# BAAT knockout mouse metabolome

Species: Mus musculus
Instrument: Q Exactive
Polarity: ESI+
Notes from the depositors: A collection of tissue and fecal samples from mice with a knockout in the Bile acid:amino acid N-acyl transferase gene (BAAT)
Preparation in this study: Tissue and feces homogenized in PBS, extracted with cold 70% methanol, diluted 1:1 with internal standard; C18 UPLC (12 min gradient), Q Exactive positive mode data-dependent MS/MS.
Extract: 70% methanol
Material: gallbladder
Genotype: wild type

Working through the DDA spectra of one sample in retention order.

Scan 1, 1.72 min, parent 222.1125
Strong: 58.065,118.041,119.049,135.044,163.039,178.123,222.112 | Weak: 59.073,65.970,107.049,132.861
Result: Ion formula C12H16NO3+; adduct and structure open. (p = 1.00).
Assigned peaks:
  58.065: C3H8N+
  107.049: C7H7O+
  118.041: C8H6O+•
  119.049: C8H7O+
  135.044: C8H7O2+ (C4H9NO lost)
  163.039: C9H7O3+ (C3H9N lost)
  178.123: C11H16NO+ (CO2 lost)
  222.112: C12H16NO3+ precursor

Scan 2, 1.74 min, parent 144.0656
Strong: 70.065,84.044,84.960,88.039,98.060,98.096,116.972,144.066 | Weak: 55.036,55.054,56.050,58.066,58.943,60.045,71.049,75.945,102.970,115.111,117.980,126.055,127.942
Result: Ion formula C6H10NO3+; adduct and structure open. Likely class: Carboxylic acids and derivatives. (p = 0.99).
Assigned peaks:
  55.054: C4H7+ (C2H3NO3 lost)
  56.050: C3H6N+ (C3H4O3 lost)
  58.066: C3H8N+ (C3H2O3 lost)
  60.045: C2H6NO+ (C4H4O2 lost)
  70.065: C4H8N+ (C2H2O3 lost)
  71.049: C4H7O+ (C2H3NO2 lost)
  84.044: C4H6NO+ (C2H4O2 lost)
  88.039: C3H6NO2+ (C3H4O lost)
  98.060: C5H8NO+ (CH2O2 lost)
  126.055: C6H8NO2+ (H2O lost)
  144.066: C6H10NO3+ precursor

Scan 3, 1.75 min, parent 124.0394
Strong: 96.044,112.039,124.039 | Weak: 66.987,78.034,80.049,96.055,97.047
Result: Ion formula C6H6NO2+; adduct and structure open. Likely class: Pyridines and derivatives. (p = 1.00).
Assigned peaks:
  78.034: C5H4N+ (CH2O2 lost)
  80.049: C5H6N+ (CO2 lost)
  96.044: C5H6NO+ (CO lost)
  124.039: C6H6NO2+ precursor

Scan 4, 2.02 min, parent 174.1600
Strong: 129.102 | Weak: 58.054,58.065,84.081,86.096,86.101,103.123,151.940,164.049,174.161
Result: Ion formula C8H20N3O+; adduct and structure open. (p = 1.00).
Structure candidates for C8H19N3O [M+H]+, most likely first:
  1-[3-(dimethylamino)propyl]-3-ethylurea, CCNC(=O)NCCCN(C)C 0.20
  other 0.80
Assigned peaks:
  58.065: C3H8N+
  86.096: C5H12N+ (C3H8N2O lost)
  103.123: C5H15N2+ (C3H5NO lost)
  129.102: C6H13N2O+ (C2H7N lost)
  174.161: C8H20N3O+ precursor

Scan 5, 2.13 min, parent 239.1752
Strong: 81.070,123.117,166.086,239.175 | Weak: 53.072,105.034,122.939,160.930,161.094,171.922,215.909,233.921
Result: C13H23N2O2+; most likely C13H22N2O2 as [M+H]+. No structure assigned. (p = 0.94).
Structure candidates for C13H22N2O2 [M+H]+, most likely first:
  1-(2,2,6,6-tetramethylpiperidin-4-yl)pyrrolidine-2,5-dione, CC1(C)CC(N2C(=O)CCC2=O)CC(C)(C)N1 0.49
  1-(2,2,6,6-tetramethylpiperidin-4-yl)pyrrolidine-2,4-dione, CC1(C)CC(N2CC(=O)CC2=O)CC(C)(C)N1 0.12
  3-(2,2,6,6-tetramethylpiperidin-4-yl)pyrrolidine-2,5-dione, CC1(C)CC(C2CC(=O)NC2=O)CC(C)(C)N1 0.04
  other 0.35
Assigned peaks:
  81.070: C6H9+
  105.034: C7H5O+
  123.117: C9H15+
  166.086: C9H12NO2+ (C4H11N lost)
  239.175: C13H23N2O2+ precursor
